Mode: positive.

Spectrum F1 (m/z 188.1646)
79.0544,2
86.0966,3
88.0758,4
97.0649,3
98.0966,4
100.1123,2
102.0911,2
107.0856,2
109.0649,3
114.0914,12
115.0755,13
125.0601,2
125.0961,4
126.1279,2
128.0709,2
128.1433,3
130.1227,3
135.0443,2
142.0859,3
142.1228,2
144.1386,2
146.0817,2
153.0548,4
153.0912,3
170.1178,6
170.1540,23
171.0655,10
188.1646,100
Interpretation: Likely formula C10H21NO2 ([M+H]+, ion C10H22NO2+). Elutes at 2.7 min.
Assigned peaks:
79.0544 = C6H7+
86.0966 = C5H12N+
88.0758 = C4H10NO+
97.0649 = C6H9O+ loss of C4H13NO
98.0966 = C6H12N+ loss of C4H10O2
100.1123 = C6H14N+ loss of C4H8O2
102.0911 = C5H12NO+ loss of C5H10O
107.0856 = C8H11+ loss of C2H11NO2
114.0914 = C6H12NO+ loss of C4H10O
115.0755 = C6H11O2+ loss of C4H11N
125.0961 = C8H13O+ loss of C2H9NO
126.1279 = C8H16N+ loss of C2H6O2
128.1433 = C8H18N+ loss of C2H4O2
130.1227 = C7H16NO+ loss of C3H6O
142.1228 = C8H16NO+ loss of C2H6O
144.1386 = C8H18NO+ loss of C2H4O
170.1540 = C10H20NO+ loss of H2O
188.1646 = C10H22NO2+ precursor

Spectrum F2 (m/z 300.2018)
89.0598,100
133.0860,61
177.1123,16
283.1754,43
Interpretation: Best structure, with high confidence: Hexaethylene glycol, OCCOCCOCCOCCOCCOCCO (C12H26O7, [M+NH4]+). Likely class: Organooxygen compounds. Elutes at 2.8 min.
Assigned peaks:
89.0598 = C4H9O2+ (*CCOCCO)
133.0860 = C6H13O3+ (*CCOCCOCCO)
283.1754 = C12H27O7+ loss of NH3
Structure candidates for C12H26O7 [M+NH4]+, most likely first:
Hexaethylene glycol, OCCOCCOCCOCCOCCOCCO (0.95)
other (0.05)

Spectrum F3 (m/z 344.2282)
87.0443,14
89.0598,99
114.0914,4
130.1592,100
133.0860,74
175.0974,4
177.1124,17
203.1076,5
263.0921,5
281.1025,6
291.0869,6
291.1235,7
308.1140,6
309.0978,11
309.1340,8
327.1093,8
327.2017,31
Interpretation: Ion formula C14H34NO8+; adduct and structure open. Elutes at 2.9 min.
Assigned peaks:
87.0443 = C4H7O2+
89.0598 = C4H9O2+
133.0860 = C6H13O3+
175.0974 = C8H15O4+
177.1124 = C8H17O4+
327.2017 = C14H31O8+ loss of NH3

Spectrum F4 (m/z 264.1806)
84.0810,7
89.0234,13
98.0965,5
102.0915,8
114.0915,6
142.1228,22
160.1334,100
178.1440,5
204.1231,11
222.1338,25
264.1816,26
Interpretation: Ion formula C12H26NO5+; adduct and structure open. Elutes at 2.7 min.
Assigned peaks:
84.0810 = C5H10N+
89.0234 = C3H5O3+
98.0965 = C6H12N+
102.0915 = C5H12NO+
114.0915 = C6H12NO+
142.1228 = C8H16NO+
160.1334 = C8H18NO2+
178.1440 = C8H20NO3+ loss of C4H6O2
204.1231 = C9H18NO4+ loss of C3H8O
222.1338 = C9H20NO5+ loss of C3H6
264.1816 = C12H26NO5+ precursor

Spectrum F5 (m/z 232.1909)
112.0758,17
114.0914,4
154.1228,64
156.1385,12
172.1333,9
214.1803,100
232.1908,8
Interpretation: Likely formula C12H25NO3 ([M+H]+, ion C12H26NO3+). Elutes at 2.9 min.
Assigned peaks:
112.0758 = C6H10NO+
114.0914 = C6H12NO+
154.1228 = C9H16NO+ loss of C3H10O2
156.1385 = C9H18NO+ loss of C3H8O2
172.1333 = C9H18NO2+ loss of C3H8O
214.1803 = C12H24NO2+ loss of H2O
232.1908 = C12H26NO3+ precursor

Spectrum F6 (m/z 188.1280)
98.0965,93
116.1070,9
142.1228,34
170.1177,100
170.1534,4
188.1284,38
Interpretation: Ion formula C9H18NO3+; adduct and structure open. Elutes at 2.8 min.
Assigned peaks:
98.0965 = C6H12N+ loss of C3H6O3
116.1070 = C6H14NO+ loss of C3H4O2
142.1228 = C8H16NO+ loss of CH2O2
170.1177 = C9H16NO2+ loss of H2O
188.1284 = C9H18NO3+ precursor

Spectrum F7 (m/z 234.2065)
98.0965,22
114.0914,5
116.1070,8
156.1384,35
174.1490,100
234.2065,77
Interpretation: Ion formula C12H28NO3+; adduct and structure open. Elutes at 2.8 min.
Assigned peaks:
98.0965 = C6H12N+
114.0914 = C6H12NO+
116.1070 = C6H14NO+
156.1384 = C9H18NO+ loss of C3H10O2
174.1490 = C9H20NO2+ loss of C3H8O
234.2065 = C12H28NO3+ precursor

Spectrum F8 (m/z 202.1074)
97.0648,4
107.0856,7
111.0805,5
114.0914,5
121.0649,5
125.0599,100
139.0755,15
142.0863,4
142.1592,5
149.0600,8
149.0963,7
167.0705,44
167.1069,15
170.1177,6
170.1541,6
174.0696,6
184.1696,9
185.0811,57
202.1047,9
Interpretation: Ion formula C9H16NO4+; adduct and structure open. Elutes at 2.8 min.
Assigned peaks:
97.0648 = C6H9O+
107.0856 = C8H11+ loss of CH5NO4
111.0805 = C7H11O+ loss of C2H5NO3
121.0649 = C8H9O+ loss of CH7NO3
125.0599 = C7H9O2+ loss of C2H7NO2
139.0755 = C8H11O2+ loss of CH5NO2
149.0600 = C9H9O2+ loss of 2 H2O + NH3
167.0705 = C9H11O3+ loss of H2O + NH3
185.0811 = C9H13O4+ loss of NH3

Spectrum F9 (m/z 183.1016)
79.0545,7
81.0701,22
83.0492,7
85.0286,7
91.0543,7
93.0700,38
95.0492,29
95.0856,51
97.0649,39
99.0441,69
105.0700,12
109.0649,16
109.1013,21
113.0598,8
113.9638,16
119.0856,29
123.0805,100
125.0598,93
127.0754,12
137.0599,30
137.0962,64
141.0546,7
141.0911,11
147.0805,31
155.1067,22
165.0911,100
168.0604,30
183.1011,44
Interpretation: Ion formula C10H15O3+; adduct and structure open. Elutes at 2.8 min.
Assigned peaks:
79.0545 = C6H7+
81.0701 = C6H9+
83.0492 = C5H7O+
85.0286 = C4H5O2+ loss of C6H10O
91.0543 = C7H7+ loss of C3H8O3
93.0700 = C7H9+ loss of C3H6O3
95.0492 = C6H7O+ loss of C4H8O2
95.0856 = C7H11+ loss of C3H4O3
97.0649 = C6H9O+ loss of C4H6O2
99.0441 = C5H7O2+ loss of C5H8O
105.0700 = C8H9+ loss of C2H6O3
109.0649 = C7H9O+ loss of C3H6O2
109.1013 = C8H13+ loss of C2H2O3
113.0598 = C6H9O2+ loss of C4H6O
119.0856 = C9H11+ loss of CH2O2 + H2O
125.0598 = C7H9O2+ loss of C3H6O
127.0754 = C7H11O2+ loss of C3H4O
137.0599 = C8H9O2+ loss of C2H6O
137.0962 = C9H13O+ loss of CH2O2
141.0546 = C7H9O3+ loss of C3H6
141.0911 = C8H13O2+ loss of C2H2O
147.0805 = C10H11O+ loss of 2 H2O
155.1067 = C9H15O2+ loss of CO
165.0911 = C10H13O2+ loss of H2O
183.1011 = C10H15O3+ precursor

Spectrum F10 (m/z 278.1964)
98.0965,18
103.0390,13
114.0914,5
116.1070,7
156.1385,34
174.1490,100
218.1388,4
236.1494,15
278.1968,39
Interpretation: Ion formula C13H28NO5+; adduct and structure open. Elutes at 2.8 min.
Assigned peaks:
98.0965 = C6H12N+
103.0390 = C4H7O3+
114.0914 = C6H12NO+
116.1070 = C6H14NO+
156.1385 = C9H18NO+
174.1490 = C9H20NO2+
218.1388 = C10H20NO4+ loss of C3H8O
236.1494 = C10H22NO5+ loss of C3H6
278.1968 = C13H28NO5+ precursor

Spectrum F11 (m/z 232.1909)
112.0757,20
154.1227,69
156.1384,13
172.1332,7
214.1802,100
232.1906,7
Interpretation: Likely formula C12H25NO3 ([M+H]+, ion C12H26NO3+). Elutes at 2.8 min.
Assigned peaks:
112.0757 = C6H10NO+
154.1227 = C9H16NO+ loss of C3H10O2
156.1384 = C9H18NO+ loss of C3H8O2
172.1332 = C9H18NO2+ loss of C3H8O
214.1802 = C12H24NO2+ loss of H2O
232.1906 = C12H26NO3+ precursor

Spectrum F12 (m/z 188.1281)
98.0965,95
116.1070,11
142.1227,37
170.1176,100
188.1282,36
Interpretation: Ion formula C9H18NO3+; adduct and structure open. Elutes at 2.9 min.
Assigned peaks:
98.0965 = C6H12N+ loss of C3H6O3
116.1070 = C6H14NO+ loss of C3H4O2
142.1227 = C8H16NO+ loss of CH2O2
170.1176 = C9H16NO2+ loss of H2O
188.1282 = C9H18NO3+ precursor

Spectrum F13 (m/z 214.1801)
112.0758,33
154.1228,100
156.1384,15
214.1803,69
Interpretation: Ion formula C12H24NO2+; adduct and structure open. Elutes at 2.8 min.
Assigned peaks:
112.0758 = C6H10NO+
154.1228 = C9H16NO+ loss of C3H8O
156.1384 = C9H18NO+ loss of C3H6O
214.1803 = C12H24NO2+ precursor

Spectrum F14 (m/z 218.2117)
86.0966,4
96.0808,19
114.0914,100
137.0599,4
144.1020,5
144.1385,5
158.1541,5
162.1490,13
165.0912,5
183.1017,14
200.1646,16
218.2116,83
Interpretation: Ion formula C12H28NO2+; adduct and structure open. Elutes at 2.8 min.
Assigned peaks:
86.0966 = C5H12N+
96.0808 = C6H10N+
114.0914 = C6H12NO+
144.1385 = C8H18NO+ loss of C4H10O
158.1541 = C9H20NO+ loss of C3H8O
162.1490 = C8H20NO2+ loss of C4H8
218.2116 = C12H28NO2+ precursor
Structure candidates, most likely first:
dibutyl-bis(2-hydroxyethyl)azanium, CCCC[N+](CCO)(CCO)CCCC as [M]+ (0.30)
Dodecanoic acid, CCCCCCCCCCCC(=O)O as [M+NH4]+ (0.03)
other (0.67)

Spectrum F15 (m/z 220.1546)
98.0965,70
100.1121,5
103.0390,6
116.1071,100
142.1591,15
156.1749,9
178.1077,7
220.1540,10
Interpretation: Ion formula C10H22NO4+; adduct and structure open. Elutes at 2.9 min.
Assigned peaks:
98.0965 = C6H12N+
100.1121 = C6H14N+
103.0390 = C4H7O3+
116.1071 = C6H14NO+
142.1591 = C9H20N+ loss of CH2O4
178.1077 = C7H16NO4+ loss of C3H6
220.1540 = C10H22NO4+ precursor

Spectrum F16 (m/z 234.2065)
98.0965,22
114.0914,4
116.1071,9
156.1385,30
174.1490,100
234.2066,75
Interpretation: Ion formula C12H28NO3+; adduct and structure open. Elutes at 2.9 min.
Assigned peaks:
98.0965 = C6H12N+
114.0914 = C6H12NO+
116.1071 = C6H14NO+
156.1385 = C9H18NO+ loss of C3H10O2
174.1490 = C9H20NO2+ loss of C3H8O
234.2066 = C12H28NO3+ precursor

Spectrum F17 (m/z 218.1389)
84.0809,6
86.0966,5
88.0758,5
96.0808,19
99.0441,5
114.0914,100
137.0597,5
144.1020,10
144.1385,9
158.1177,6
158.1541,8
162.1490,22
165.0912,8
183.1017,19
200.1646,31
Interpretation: Ion formula C10H20NO4+; adduct and structure open. Elutes at 2.8 min.
Assigned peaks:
99.0441 = C5H7O2+
137.0597 = C8H9O2+ loss of C2H11NO2
158.1177 = C8H16NO2+ loss of C2H4O2
162.1490 = C8H20NO2+ loss of C2O2
165.0912 = C10H13O2+ loss of 2 H2O + NH3
183.1017 = C10H15O3+ loss of H2O + NH3

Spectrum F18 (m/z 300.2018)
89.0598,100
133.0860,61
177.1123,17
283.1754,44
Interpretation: Best structure, with high confidence: Hexaethylene glycol, OCCOCCOCCOCCOCCOCCO (C12H26O7, [M+NH4]+). Likely class: Organooxygen compounds. Elutes at 2.9 min.
Assigned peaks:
89.0598 = C4H9O2+ (*CCOCCO)
133.0860 = C6H13O3+ (*CCOCCOCCO)
283.1754 = C12H27O7+ loss of NH3
Structure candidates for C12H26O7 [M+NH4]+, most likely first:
Hexaethylene glycol, OCCOCCOCCOCCOCCOCCO (0.95)
other (0.05)

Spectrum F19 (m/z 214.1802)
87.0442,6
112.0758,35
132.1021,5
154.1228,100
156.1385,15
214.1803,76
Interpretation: Ion formula C12H24NO2+; adduct and structure open. Elutes at 2.7 min.
Assigned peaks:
87.0442 = C4H7O2+
112.0758 = C6H10NO+
132.1021 = C6H14NO2+ loss of C6H10
154.1228 = C9H16NO+ loss of C3H8O
156.1385 = C9H18NO+ loss of C3H6O
214.1803 = C12H24NO2+ precursor

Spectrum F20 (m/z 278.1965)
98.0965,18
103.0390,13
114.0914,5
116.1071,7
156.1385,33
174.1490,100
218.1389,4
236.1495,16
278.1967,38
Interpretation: Ion formula C13H28NO5+; adduct and structure open. Likely class: Carboxylic acids and derivatives. Elutes at 2.9 min.
Assigned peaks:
98.0965 = C6H12N+
103.0390 = C4H7O3+
114.0914 = C6H12NO+
116.1071 = C6H14NO+
156.1385 = C9H18NO+
174.1490 = C9H20NO2+
218.1389 = C10H20NO4+ loss of C3H8O
236.1495 = C10H22NO5+ loss of C3H6
278.1967 = C13H28NO5+ precursor

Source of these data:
Source given for the study: environmental samples
Instrument: Q Exactive
Study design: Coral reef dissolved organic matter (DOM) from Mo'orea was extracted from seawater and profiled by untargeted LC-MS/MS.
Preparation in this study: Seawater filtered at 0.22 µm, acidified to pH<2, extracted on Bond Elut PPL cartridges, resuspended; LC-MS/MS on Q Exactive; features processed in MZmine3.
Material: seawater DOM (PPL extract)
Method: Q Exactive LC-MS/MS, PPL extract
Setting: coral reef, Mo'orea
Dataset: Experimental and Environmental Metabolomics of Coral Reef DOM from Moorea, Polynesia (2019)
